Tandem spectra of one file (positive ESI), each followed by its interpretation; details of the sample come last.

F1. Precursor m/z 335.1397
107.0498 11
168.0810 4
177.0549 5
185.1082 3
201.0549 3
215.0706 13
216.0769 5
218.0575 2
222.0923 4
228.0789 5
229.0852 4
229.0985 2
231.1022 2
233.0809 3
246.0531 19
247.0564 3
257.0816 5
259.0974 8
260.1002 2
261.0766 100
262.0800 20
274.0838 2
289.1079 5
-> Unknown. Retention 823 s.

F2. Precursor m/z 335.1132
107.0499 4
177.0553 4 C10H9O3+
201.0549 2
215.0709 13 C13H11O3+
216.0766 5
218.0574 3
228.0784 5
229.0838 4
233.0820 3
246.0533 18 C13H10O5+•
247.0565 3
257.0819 6 C15H13O4+ loss of C2H6O3
259.0974 11 C15H15O4+ loss of C2H4O3
260.1010 2
261.0767 100 C14H13O5+ loss of C3H6O2
262.0802 19
274.0851 3
289.1093 5 C16H17O5+ loss of CH2O2
335.1126 38 C17H19O7+ precursor
-> The ion is C17H19O7+. Retention 825 s.

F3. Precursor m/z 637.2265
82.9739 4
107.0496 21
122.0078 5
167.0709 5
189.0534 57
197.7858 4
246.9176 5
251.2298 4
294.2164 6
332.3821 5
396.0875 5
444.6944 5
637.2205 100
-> Unknown. Retention 826 s.

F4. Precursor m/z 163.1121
55.0189 14 C3H3O+
57.0343 6 C3H5O+
60.0453 4
67.0552 15 C5H7+ loss of C6H8O
69.0344 9 C4H5O+ loss of C7H10
69.0706 6 C5H9+ loss of C6H6O
79.0551 41 C6H7+ loss of C5H8O
81.0342 6 C5H5O+ loss of C6H10
81.0707 20 C6H9+ loss of C5H6O
83.0499 5 C5H7O+ loss of C6H8
85.0293 8
91.0550 17 C7H7+ loss of C4H8O
93.0707 52 C7H9+ loss of C4H6O
94.0740 6
95.0502 11 C6H7O+ loss of C5H8
95.0864 22 C7H11+ loss of C4H4O
103.0550 16 C8H7+ loss of C3H8O
105.0706 28 C8H9+ loss of C3H6O
107.0498 20 C7H7O+ loss of C4H8
107.0863 45 C8H11+ loss of C3H4O
117.0704 26 C9H9+ loss of C2H6O
119.0863 17 C9H11+ loss of C2H4O
121.0655 17 C8H9O+ loss of C3H6
121.1019 12 C9H13+ loss of C2H2O
130.0784 7 C10H10+•
131.0497 23
132.0527 4
133.1018 7 C10H13+ loss of CH2O
135.0813 9 C9H11O+ loss of C2H4
135.1174 33 C10H15+ loss of CO
136.0760 5
136.1208 4
145.0692 7
145.1017 60 C11H13+ loss of H2O
146.1049 11
163.1123 100 C11H15O+ precursor
-> The ion is C11H15O+. Retention 828 s.

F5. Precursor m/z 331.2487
55.0551 19 C4H7+
67.0551 46 C5H7+
69.0708 57 C5H9+
79.0551 33 C6H7+
81.0707 96 C6H9+
83.0864 30 C6H11+
85.0656 6 C5H9O+
90.0558 68
91.0548 18 C7H7+
93.0706 57 C7H9+
95.0863 62 C7H11+
97.0655 18 C6H9O+
98.9850 22
99.0812 34 C6H11O+
105.0704 21 C8H9+
107.0499 22 C7H7O+
107.0862 40 C8H11+
109.1018 29 C8H13+
111.0808 12 C7H11O+
119.0861 24 C9H11+
121.1017 40 C9H13+
123.0806 8 C8H11O+
125.0965 18 C8H13O+
129.0914 13 C7H13O2+
131.0859 13 C10H11+
133.1016 16 C10H13+
135.1178 28 C10H15+
147.1171 20 C11H15+
149.1331 22 C11H17+
259.2055 15
277.2171 100 C18H29O2+ loss of 3 H2O
278.2212 29
295.2277 93 C18H31O3+ loss of 2 H2O
296.2263 58
313.2387 12 C18H33O4+ loss of H2O
314.2335 16
-> Likely formula C18H34O5 ([M+H]+, ion C18H35O5+). Retention 830 s.

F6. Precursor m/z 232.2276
53.0031 1
57.0709 2 C4H9+
70.0660 7
71.0865 2 C5H11+
81.0342 1
81.0709 1 C6H9+
85.1017 1 C6H13+
88.0765 15
91.0550 1
102.0921 4
105.0704 1
106.0869 9
107.0499 1
108.0449 1
119.0609 1
119.0861 1
126.0552 1
131.0860 1
145.1016 1
147.1175 1
173.0719 2
173.0963 1
174.1285 1
185.0717 1
187.0884 2
188.2013 1 C11H26NO+ loss of C2H4O
191.0826 1
214.1443 1
214.2172 6 C13H28NO+ loss of H2O
215.0821 7
215.1440 1
215.2204 1
232.2278 100 C13H30NO2+ precursor
-> The ion is C13H30NO2+. Retention 831 s.

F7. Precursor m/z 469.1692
70.0660 1
81.0708 1 C6H9+
82.0735 1
87.0445 1
93.0705 1 C7H9+
95.0861 1 C7H11+
107.0498 1 C7H7O+
109.1017 1 C8H13+
111.0447 1 C6H7O2+
119.0859 1 C9H11+
127.0397 1 C6H7O3+
147.1178 1 C11H15+
159.8342 1
203.1806 3 C15H23+
215.1286 3 C11H19O4+
221.1156 14 C11H18NaO3+
222.1190 2
227.0534 1 C8H12NaO6+
245.0634 1
271.0422 2
289.0536 1 C9H14NaO9+
300.0042 1
351.2176 1
383.1687 4 C17H28NaO8+ loss of C3H2O3
425.1777 8
426.1829 3
451.2328 1
452.1120 1
469.1706 100 C20H30NaO11+ precursor
-> Likely formula C20H30O11 ([M+Na]+, ion C20H30NaO11+). Retention 831 s.

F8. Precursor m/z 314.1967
56.0503 13 C3H6N+
67.0550 16 C5H7+
69.0707 5 C5H9+
74.0609 48 C3H8NO+
79.0550 12 C6H7+
81.0707 19 C6H9+
83.0862 4
86.0972 4 C5H12N+
91.0549 10 C7H7+
93.0704 14 C7H9+
95.0861 9 C7H11+
97.0655 3
102.0556 48 C4H8NO2+
105.0704 4 C8H9+
107.0496 4
107.0858 10 C8H11+
109.1016 6 C8H13+
120.0661 100 C4H10NO3+
121.0650 26 C8H9O+
121.1017 4 C9H13+
123.1178 3
133.1013 4 C10H13+
145.0288 24 C9H5O2+
149.1325 5 C11H17+
161.0597 5 C10H9O2+
177.0553 50
178.0590 4
223.0761 4
226.1805 4
250.1818 3
255.1015 4
269.0806 17
283.0969 20
296.1860 40
297.1888 12
314.1980 11 C16H28NO5+ precursor
-> The ion is C16H28NO5+. Retention 837 s.

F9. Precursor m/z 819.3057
63.0124 6
107.0498 14 C7H7O+
131.0499 11 C9H7O+
159.0419 25 C8H8NaO2+
175.0376 9 C8H8NaO3+
189.0524 9 C9H10NaO3+
205.0479 9 C9H10NaO4+
228.1770 6
421.1482 100 C19H26NaO9+
422.1515 8
440.1812 7
-> Likely formula C19H26O9 ([2M+Na]+, ion C38H52NaO18+). This ion alone may not settle the call. Retention 839 s.

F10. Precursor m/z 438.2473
70.0658 2 C4H8N+
71.0863 1 C5H11+
85.0293 1 C4H5O2+
99.0812 2 C6H11O+
107.0862 1
128.0323 3 C3H7NNaO3+
151.0746 1
173.1541 2 C10H21O2+
248.1636 1 C13H23NNaO2+
292.1527 1 C14H23NNaO4+
296.0464 3
310.1633 2 C14H25NNaO5+
333.2048 15 C18H30NaO4+
334.2070 3
351.2158 7 C18H32NaO5+ loss of C3H5NO2
352.2184 1
358.2381 1
376.2473 7 C20H35NNaO4+ loss of CH2O3
377.2527 2
402.2272 1
420.2370 12 C21H35NNaO6+ loss of H2O
421.2408 2
438.2475 100 C21H37NNaO7+ precursor
-> Likely formula C21H37NO7 ([M+Na]+, ion C21H37NNaO7+). Retention 842 s.

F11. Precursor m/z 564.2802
89.0600 5
95.0862 5 C7H11+
107.0499 19 C7H7O+
110.0370 5
111.0442 8 C6H7O2+
121.0650 5 C8H9O+
125.0604 7 C7H9O2+
133.0659 5 C9H9O+
137.0599 18 C8H9O2+
149.0602 5 C9H9O2+
151.0396 20 C8H7O3+
153.0549 46 C8H9O3+
154.0841 5 C6H13NNaO2+
159.0420 5 C8H8NaO2+
161.0597 5 C10H9O2+
167.0713 33 C9H11O3+
175.0756 5 C11H11O2+
181.0496 9
187.0748 6
216.0790 7 C14H11NNa+
246.1230 6 C11H17N3NaO2+
251.1066 7
264.0800 6
265.0875 5 C17H13O3+
265.1149 8 C8H17N4O6+
300.0984 5
307.0973 24
311.1266 6 C17H20NaO4+
325.1106 6
337.1064 6 C18H18NaO5+
339.1243 65 C20H19O5+
351.1254 7 C21H19O5+
378.2011 16 C17H29N3NaO5+
452.6887 5
535.1874 5
564.2823 100 C28H39N5NaO6+ precursor
-> Likely formula C28H39N5O6 ([M+Na]+, ion C28H39N5NaO6+). Likely class: Polypeptides. This ion alone may not settle the call. Retention 848 s.

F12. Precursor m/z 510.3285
67.0550 28 C5H7+
69.0342 9 C4H5O+
81.0705 32 C6H9+
85.0290 35 C4H5O2+
91.0549 12 C7H7+
93.0704 24 C7H9+
95.0863 10 C7H11+
105.0704 7 C8H9+
107.0497 100 C7H7O+
107.0860 8 C8H11+
109.0289 7 C6H5O2+
109.1018 22 C8H13+
125.0965 9 C8H13O+
127.0395 11 C6H7O3+
135.1171 8 C10H15+
137.0598 35 C8H9O2+
145.0497 11 C6H9O4+
149.1330 13 C11H17+
167.0705 24 C9H11O3+
173.1180 48 C9H17O3+
177.1290 7 C12H17O+
195.1380 34
203.0526 9
213.1495 62 C12H21O3+
255.1030 8 C16H15O3+
277.2165 21
295.2290 47
296.2321 8
301.1071 10
321.0418 10
331.1899 40
339.0536 38
349.1435 12
349.1987 20
465.0831 10
483.0930 19
-> Likely formula C24H44O10 ([M+NH4]+, ion C24H48NO10+). Retention 849 s.

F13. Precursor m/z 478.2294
67.0550 8 C5H7+
69.0344 24 C4H5O+
74.0608 8
79.0549 15 C6H7+
81.0344 19 C5H5O+
81.0705 12 C6H9+
83.0500 14 C5H7O+
85.0292 75 C4H5O2+
87.0086 13 C3H3O3+
93.0707 23 C7H9+
95.0863 16 C7H11+
97.0294 21 C5H5O2+
99.0446 12 C5H7O2+
105.0191 30 C3H5O4+
105.0705 8 C8H9+
107.0863 16 C8H11+
109.0291 46 C6H5O2+
109.1016 8 C8H13+
111.0449 19 C6H7O2+
121.0653 8 C8H9O+
127.0395 64 C6H7O3+
133.1015 10 C10H13+
135.1174 34 C10H15+
145.0502 15 C6H9O4+
149.1329 7 C11H17+
169.0500 8 C8H9O4+
177.1281 17 C12H17O+
187.0610 32 C8H11O5+
195.1387 100 C12H19O2+
196.1424 15
203.1801 30 C15H23+
205.0713 97 C8H13O6+
213.1492 23 C12H21O3+
221.1902 15 C15H25O+
231.0500 11
425.2525 9
-> Likely formula C21H32O11 ([M+NH4]+, ion C21H36NO11+). Retention 850 s.

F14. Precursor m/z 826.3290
85.0294 3
107.0499 16 C7H7O+
108.0532 4
180.0875 3
197.0972 4 C14H13O+
211.0763 5 C14H11O2+
225.0919 5 C15H13O2+
243.1024 100 C15H15O3+
244.1058 15
247.0585 8
248.0619 4 C5H14NO10+
423.1635 2
427.1383 3
-> Likely formula C21H24O8 ([2M+NH4]+, ion C42H52NO16+). This ion alone may not settle the call. Retention 852 s.

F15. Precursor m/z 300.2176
60.0452 37
67.0552 62 C5H7+
69.0707 49 C5H9+
74.0608 38
79.0549 27 C6H7+
81.0707 89 C6H9+
85.0655 30 C5H9O+
89.0605 77
91.0548 31 C7H7+
93.0707 52 C7H9+
95.0498 31 C6H7O+
95.0863 100 C7H11+
97.0658 45 C6H9O+
99.0811 29 C6H11O+
102.0556 42
105.0704 41 C8H9+
106.0507 97
107.0861 41 C8H11+
109.0652 29 C7H9O+
109.1017 51 C8H13+
119.0861 31 C9H11+
120.0661 90
121.1015 35 C9H13+
125.0964 38 C8H13O+
133.0864 33
133.1015 32 C10H13+
147.1174 30 C11H15+
187.1487 33 C14H19+
223.1699 38 C14H23O2+ loss of C2H7NO2
241.0852 43
247.1696 40
254.1758 35 C14H24NO3+ loss of C2H6O
265.1811 56 C16H25O3+ loss of H2O + NH3
282.1718 59
283.1737 49
283.1910 63 C16H27O4+ loss of NH3
-> The ion is C16H30NO4+. Retention 853 s.

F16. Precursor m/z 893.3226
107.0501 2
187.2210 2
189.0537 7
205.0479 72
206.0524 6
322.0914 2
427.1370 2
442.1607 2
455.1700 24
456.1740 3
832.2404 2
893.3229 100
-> Not annotated. Retention 859 s.

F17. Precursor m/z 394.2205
55.0551 1 C4H7+
56.0502 2 C3H6N+
67.0551 2 C5H7+
69.0705 2 C5H9+
74.0605 5 C3H8NO+
79.0549 1 C6H7+
81.0705 5 C6H9+
93.0705 2 C7H9+
95.0862 1 C7H11+
99.0443 1 C5H7O2+
100.0763 2 C5H10NO+
102.0556 2 C4H8NO2+
105.0186 2 C3H5O4+
107.0494 2 C7H7O+
109.0652 1 C7H9O+
120.0659 5 C4H10NO3+
123.0802 1 C8H11O+
137.0967 1 C9H13O+
193.1228 2 C12H17O2+
208.1340 2 C12H18NO2+
275.2006 2 C16H28NaO2+
289.1790 12 C16H26NaO3+
290.1823 3
307.1883 6
308.1913 1
313.2274 1
318.8705 1
332.2217 4 C18H31NNaO3+ loss of CH2O3
354.3502 1
376.2095 9
376.2507 3
377.2084 1
377.2532 1
394.2200 100 C19H33NNaO6+ precursor
-> Likely formula C19H33NO6 ([M+Na]+, ion C19H33NNaO6+). Retention 862 s.

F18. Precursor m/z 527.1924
61.9476 2
75.0012 2
84.0815 5
85.0289 8 C4H5O2+
94.9280 2
96.9435 3
105.0709 2
107.0498 100 C7H7O+
108.0527 3
135.8287 2
144.1025 4
241.0881 8 C15H13O3+
259.0973 23 C15H15O4+
271.0961 16
306.1558 3
374.7620 2
421.1492 13
422.1482 3
433.1448 5
501.8828 3
-> The ion is C28H31O10+. This ion alone may not settle the call. Retention 863 s.

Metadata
Organism: Cyrtopodium glutiniferum
Acquired on: Q Exactive Plus
Preparation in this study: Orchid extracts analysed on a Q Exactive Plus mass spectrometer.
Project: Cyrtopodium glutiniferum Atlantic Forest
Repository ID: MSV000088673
